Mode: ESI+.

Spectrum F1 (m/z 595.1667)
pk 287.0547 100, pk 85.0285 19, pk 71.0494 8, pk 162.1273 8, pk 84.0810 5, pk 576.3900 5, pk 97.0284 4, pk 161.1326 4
Ion formula C27H31O15+; adduct and structure open. Class: Flavonoids. Observed at 523 s.
Annotated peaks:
  m/z 287.0547 C15H11O6+
  m/z 161.1326 C12H17+
  m/z 97.0284 C5H5O2+
  m/z 85.0285 C4H5O2+
  m/z 71.0494 C4H7O+

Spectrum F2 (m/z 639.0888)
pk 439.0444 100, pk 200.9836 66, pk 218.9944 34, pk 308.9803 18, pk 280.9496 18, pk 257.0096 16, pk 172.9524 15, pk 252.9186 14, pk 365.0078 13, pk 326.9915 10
No confident match or formula. Observed at 523 s.

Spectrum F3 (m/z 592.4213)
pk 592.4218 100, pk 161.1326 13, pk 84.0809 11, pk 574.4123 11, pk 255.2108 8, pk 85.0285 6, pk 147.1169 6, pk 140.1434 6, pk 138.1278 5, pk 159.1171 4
Likely formula C34H57NO7 ([M+H]+, ion C34H58NO7+). Class: Steroids and steroid derivatives. Observed at 524 s.
Annotated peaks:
  m/z 592.4218 precursor
  m/z 574.4123 C34H56NO6+ loss of H2O
  m/z 255.2108 C19H27+
  m/z 161.1326 C12H17+
  m/z 159.1171 C12H15+
  m/z 147.1169 C11H15+
  m/z 140.1434 C9H18N+
  m/z 138.1278 C9H16N+
  m/z 85.0285 C4H5O2+
  m/z 84.0809 C5H10N+
Possible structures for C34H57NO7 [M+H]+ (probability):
  CC1CCC2(OC3CC4C5CCC6CC(OC7OC(CO)C(O)C(O)C7O)CCC6(C)C5CCC4(C)C3C2C)N(C)C1 (in silico): 0.17
  something else: 0.83

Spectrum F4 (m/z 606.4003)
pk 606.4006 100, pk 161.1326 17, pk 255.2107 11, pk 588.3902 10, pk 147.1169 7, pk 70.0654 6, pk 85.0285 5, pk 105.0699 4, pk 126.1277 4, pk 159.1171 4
Ion formula C34H56NO8+; adduct and structure open. Observed at 524 s.
Annotated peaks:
  m/z 606.4006 precursor
  m/z 588.3902 C34H54NO7+ loss of H2O
  m/z 255.2107 C19H27+
  m/z 161.1326 C12H17+
  m/z 159.1171 C12H15+
  m/z 147.1169 C11H15+
  m/z 126.1277 C8H16N+
  m/z 105.0699 C8H9+
  m/z 85.0285 C4H5O2+
  m/z 70.0654 C4H8N+

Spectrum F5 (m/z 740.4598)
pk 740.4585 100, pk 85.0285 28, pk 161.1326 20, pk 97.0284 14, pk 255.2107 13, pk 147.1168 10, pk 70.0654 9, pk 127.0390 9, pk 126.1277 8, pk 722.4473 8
Likely formula C39H65NO12 ([M+H]+, ion C39H66NO12+). Class: Steroids and steroid derivatives. Observed at 525 s.
Annotated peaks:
  m/z 740.4585 precursor
  m/z 722.4473 C39H64NO11+ loss of H2O
  m/z 255.2107 C19H27+
  m/z 161.1326 C12H17+
  m/z 147.1168 C11H15+
  m/z 127.0390 C6H7O3+
  m/z 126.1277 C8H16N+
  m/z 97.0284 C5H5O2+
  m/z 85.0285 C4H5O2+
  m/z 70.0654 C4H8N+
Possible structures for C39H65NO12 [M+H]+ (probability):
  gamma-Tomatine, CC1CCC2(NC1)OC1CC3C4CCC5CC(OC6OC(CO)C(OC7OC(CO)C(O)C(O)C7O)C(O)C6O)CCC5(C)C4CCC3(C)C1C2C: 0.30
  CC1CCC2(NC1)OC1CC3C4CCC5CC(OC6OC(CO)C(O)C(O)C6OC6OC(CO)C(O)C(O)C6O)CCC5(C)C4CCC3(C)C1C2C (in silico): 0.03
  something else: 0.67

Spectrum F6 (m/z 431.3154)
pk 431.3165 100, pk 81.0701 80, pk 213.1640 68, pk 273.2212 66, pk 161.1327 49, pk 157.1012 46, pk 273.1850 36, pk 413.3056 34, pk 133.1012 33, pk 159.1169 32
Ion formula C27H43O4+; adduct and structure open. Observed at 525 s.
Annotated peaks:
  m/z 431.3165 precursor
  m/z 413.3056 C27H41O3+ loss of H2O
  m/z 273.2212 C19H29O+ loss of C8H14O3
  m/z 273.1850 C18H25O2+ loss of C9H18O2
  m/z 213.1640 C16H21+
  m/z 161.1327 C12H17+
  m/z 159.1169 C12H15+
  m/z 157.1012 C12H13+
  m/z 133.1012 C10H13+
  m/z 81.0701 C6H9+

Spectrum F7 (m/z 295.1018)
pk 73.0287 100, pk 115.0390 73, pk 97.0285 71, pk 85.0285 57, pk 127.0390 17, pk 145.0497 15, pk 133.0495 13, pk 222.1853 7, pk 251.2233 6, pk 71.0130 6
Ion formula C11H19O9+; adduct and structure open. Observed at 526 s.
Annotated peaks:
  m/z 145.0497 C6H9O4+ loss of C5H10O5
  m/z 133.0495 C5H9O4+ loss of C6H10O5
  m/z 127.0390 C6H7O3+ loss of C5H12O6
  m/z 115.0390 C5H7O3+ loss of C6H12O6
  m/z 97.0285 C5H5O2+ loss of C6H14O7
  m/z 85.0285 C4H5O2+
  m/z 73.0287 C3H5O2+
  m/z 71.0130 C3H3O2+
Possible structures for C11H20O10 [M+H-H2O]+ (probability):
  Vicianose, OC1COC(OCC2OC(O)C(O)C(O)C2O)C(O)C1O: 0.15
  O=CC(O)C(O)C(O)COC1OC(CO)C(O)C(O)C1O: 0.03
  something else: 0.82

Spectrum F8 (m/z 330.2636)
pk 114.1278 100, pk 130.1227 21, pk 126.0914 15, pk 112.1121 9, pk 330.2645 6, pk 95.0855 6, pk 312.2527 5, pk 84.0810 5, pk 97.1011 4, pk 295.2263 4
Ion formula C18H36NO4+; adduct and structure open. Observed at 527 s.
Annotated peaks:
  m/z 330.2645 precursor
  m/z 312.2527 C18H34NO3+ loss of H2O
  m/z 295.2263 C18H31O3+ loss of H2O + NH3
  m/z 130.1227 C7H16NO+
  m/z 126.0914 C7H12NO+
  m/z 114.1278 C7H16N+
  m/z 112.1121 C7H14N+
  m/z 97.1011 C7H13+
  m/z 95.0855 C7H11+
  m/z 84.0810 C5H10N+

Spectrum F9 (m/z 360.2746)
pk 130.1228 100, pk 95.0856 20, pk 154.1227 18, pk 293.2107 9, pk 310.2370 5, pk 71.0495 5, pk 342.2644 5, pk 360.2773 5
Likely formula C19H37NO5 ([M+H]+, ion C19H38NO5+). Observed at 527 s.
Annotated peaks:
  m/z 360.2773 precursor
  m/z 342.2644 C19H36NO4+ loss of H2O
  m/z 310.2370 C18H32NO3+ loss of CH6O2
  m/z 293.2107 C18H29O3+ loss of CH9NO2
  m/z 154.1227 C9H16NO+
  m/z 130.1228 C7H16NO+
  m/z 95.0856 C7H11+
  m/z 71.0495 C4H7O+

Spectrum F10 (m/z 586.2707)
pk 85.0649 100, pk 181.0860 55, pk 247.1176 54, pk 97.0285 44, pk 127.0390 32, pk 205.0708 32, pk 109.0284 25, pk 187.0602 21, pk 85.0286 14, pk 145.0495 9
Likely formula C24H40O15 ([M+NH4]+, ion C24H44NO15+). Observed at 527 s.
Annotated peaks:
  m/z 247.1176 C11H19O6+
  m/z 205.0708 C8H13O6+
  m/z 187.0602 C8H11O5+
  m/z 181.0860 C10H13O3+
  m/z 145.0495 C6H9O4+
  m/z 127.0390 C6H7O3+
  m/z 109.0284 C6H5O2+
  m/z 97.0285 C5H5O2+
  m/z 85.0649 C5H9O+
  m/z 85.0286 C4H5O2+

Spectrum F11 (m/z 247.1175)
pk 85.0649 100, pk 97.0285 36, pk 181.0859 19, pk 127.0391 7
Ion formula C11H19O6+; adduct and structure open. Observed at 528 s.
Annotated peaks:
  m/z 181.0859 C10H13O3+ loss of CH6O3
  m/z 127.0391 C6H7O3+ loss of C5H12O3
  m/z 97.0285 C5H5O2+ loss of C6H14O4
  m/z 85.0649 C5H9O+ loss of C6H10O5

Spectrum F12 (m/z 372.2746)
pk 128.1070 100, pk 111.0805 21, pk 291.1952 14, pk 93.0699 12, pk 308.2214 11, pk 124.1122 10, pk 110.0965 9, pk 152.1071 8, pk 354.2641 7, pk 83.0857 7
Likely formula C20H37NO5 ([M+H]+, ion C20H38NO5+). Observed at 528 s.
Annotated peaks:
  m/z 354.2641 C20H36NO4+ loss of H2O
  m/z 308.2214 C18H30NO3+ loss of C2H8O2
  m/z 291.1952 C18H27O3+ loss of C2H11NO2
  m/z 152.1071 C9H14NO+
  m/z 128.1070 C7H14NO+
  m/z 124.1122 C8H14N+
  m/z 111.0805 C7H11O+
  m/z 110.0965 C7H12N+
  m/z 93.0699 C7H9+
  m/z 83.0857 C6H11+

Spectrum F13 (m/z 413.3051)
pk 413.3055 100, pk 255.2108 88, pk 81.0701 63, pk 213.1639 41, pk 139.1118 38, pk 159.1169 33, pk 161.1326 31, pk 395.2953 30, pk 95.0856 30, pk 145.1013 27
Ion formula C27H41O3+; adduct and structure open. Class: Steroids and steroid derivatives. Observed at 529 s.
Annotated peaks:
  m/z 413.3055 precursor
  m/z 395.2953 C27H39O2+ loss of H2O
  m/z 255.2108 C19H27+ loss of C8H14O3
  m/z 213.1639 C16H21+
  m/z 161.1326 C12H17+
  m/z 159.1169 C12H15+
  m/z 145.1013 C11H13+
  m/z 139.1118 C9H15O+
  m/z 95.0856 C7H11+
  m/z 81.0701 C6H9+

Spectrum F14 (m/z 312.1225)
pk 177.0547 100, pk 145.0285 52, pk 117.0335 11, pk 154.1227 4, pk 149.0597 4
Ion formula C18H18NO4+; adduct and structure open. Observed at 532 s.
Annotated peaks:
  m/z 177.0547 C10H9O3+ loss of C8H9NO
  m/z 149.0597 C9H9O2+ loss of C9H9NO2
  m/z 145.0285 C9H5O2+ loss of C9H13NO2
  m/z 117.0335 C8H5O+ loss of C10H13NO3

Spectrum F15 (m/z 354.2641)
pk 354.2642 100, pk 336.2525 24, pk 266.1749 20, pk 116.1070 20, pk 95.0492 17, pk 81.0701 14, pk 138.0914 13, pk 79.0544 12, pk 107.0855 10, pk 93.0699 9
Likely formula C20H35NO4 ([M+H]+, ion C20H36NO4+). Observed at 532 s.
Annotated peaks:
  m/z 354.2642 precursor
  m/z 336.2525 C20H34NO3+ loss of H2O
  m/z 266.1749 C15H24NO3+ loss of C5H12O
  m/z 138.0914 C8H12NO+
  m/z 116.1070 C6H14NO+
  m/z 107.0855 C8H11+
  m/z 95.0492 C6H7O+
  m/z 93.0699 C7H9+
  m/z 81.0701 C6H9+
  m/z 79.0544 C6H7+

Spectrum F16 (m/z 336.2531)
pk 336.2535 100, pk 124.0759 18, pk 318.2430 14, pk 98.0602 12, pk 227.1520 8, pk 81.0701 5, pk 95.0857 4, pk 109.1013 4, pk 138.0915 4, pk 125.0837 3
Ion formula C20H34NO3+; adduct and structure open. Observed at 533 s.
Annotated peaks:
  m/z 336.2535 precursor
  m/z 318.2430 C20H32NO2+ loss of H2O
  m/z 138.0915 C8H12NO+ loss of C12H22O2
  m/z 124.0759 C7H10NO+
  m/z 109.1013 C8H13+
  m/z 98.0602 C5H8NO+
  m/z 95.0857 C7H11+
  m/z 81.0701 C6H9+

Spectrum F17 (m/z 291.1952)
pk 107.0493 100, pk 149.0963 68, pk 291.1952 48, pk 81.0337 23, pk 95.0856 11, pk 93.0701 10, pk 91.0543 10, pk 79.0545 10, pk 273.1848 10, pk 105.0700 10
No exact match. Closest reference: FA 18:3;O ([M+H-H2O]+ 277.2162), shifted by +13.9793 (+O -H2). That gives C18H27O3+. Most simply CH2 oxidized to a carbonyl, position undetermined. Treat the relationship as a lead only. Observed at 533 s.
Annotated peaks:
  m/z 291.1952 precursor
  m/z 273.1848 C18H25O2+ loss of H2O
  m/z 149.0963 C10H13O+ loss of C8H14O2
  m/z 107.0493 C7H7O+ loss of C11H20O2
  m/z 105.0700 C8H9+ loss of C10H18O3
  m/z 95.0856 C7H11+ loss of C11H16O3
  m/z 93.0701 C7H9+ loss of C11H18O3
  m/z 91.0543 C7H7+
  m/z 81.0337 C5H5O+
  m/z 79.0545 C6H7+

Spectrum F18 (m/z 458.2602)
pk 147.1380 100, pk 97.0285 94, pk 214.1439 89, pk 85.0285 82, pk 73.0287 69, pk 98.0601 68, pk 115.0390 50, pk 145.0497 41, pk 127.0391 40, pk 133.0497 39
Ion formula C19H40NO11+; adduct and structure open. Observed at 534 s.
Annotated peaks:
  m/z 214.1439 C11H20NO3+
  m/z 147.1380 C8H19O2+
  m/z 145.0497 C6H9O4+
  m/z 133.0497 C5H9O4+
  m/z 127.0391 C6H7O3+
  m/z 115.0390 C5H7O3+
  m/z 97.0285 C5H5O2+
  m/z 85.0285 C4H5O2+
  m/z 73.0287 C3H5O2+

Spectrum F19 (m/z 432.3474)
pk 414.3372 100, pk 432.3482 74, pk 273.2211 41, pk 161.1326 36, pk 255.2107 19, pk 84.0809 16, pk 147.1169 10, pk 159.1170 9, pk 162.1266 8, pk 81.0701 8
Likely formula C27H45NO3 ([M+H]+, ion C27H46NO3+). Class: Steroids and steroid derivatives. Observed at 534 s.
Annotated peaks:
  m/z 432.3482 precursor
  m/z 414.3372 C27H44NO2+ loss of H2O
  m/z 273.2211 C19H29O+ loss of C8H17NO2
  m/z 255.2107 C19H27+ loss of C8H19NO3
  m/z 161.1326 C12H17+
  m/z 159.1170 C12H15+
  m/z 147.1169 C11H15+
  m/z 84.0809 C5H10N+
  m/z 81.0701 C6H9+

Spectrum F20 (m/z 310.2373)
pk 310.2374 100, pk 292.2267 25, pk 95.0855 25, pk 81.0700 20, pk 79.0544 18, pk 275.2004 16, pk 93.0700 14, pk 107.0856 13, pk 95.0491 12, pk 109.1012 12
Ion formula C18H32NO3+; adduct and structure open. Observed at 535 s.
Annotated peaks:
  m/z 310.2374 precursor
  m/z 292.2267 C18H30NO2+ loss of H2O
  m/z 275.2004 C18H27O2+ loss of H2O + NH3
  m/z 109.1012 C8H13+
  m/z 107.0856 C8H11+
  m/z 95.0855 C7H11+
  m/z 95.0491 C6H7O+
  m/z 93.0700 C7H9+
  m/z 81.0700 C6H9+
  m/z 79.0544 C6H7+

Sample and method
Organism: Solanum lycopersicum
Instrument: Q Exactive
Extract: methanol-water (1:1)
Method: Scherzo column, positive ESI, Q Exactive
Material: Seedling
Time: 24h
Dataset: Tomato Endophyte Positive Mode
Tags: Tomato, Endophyte
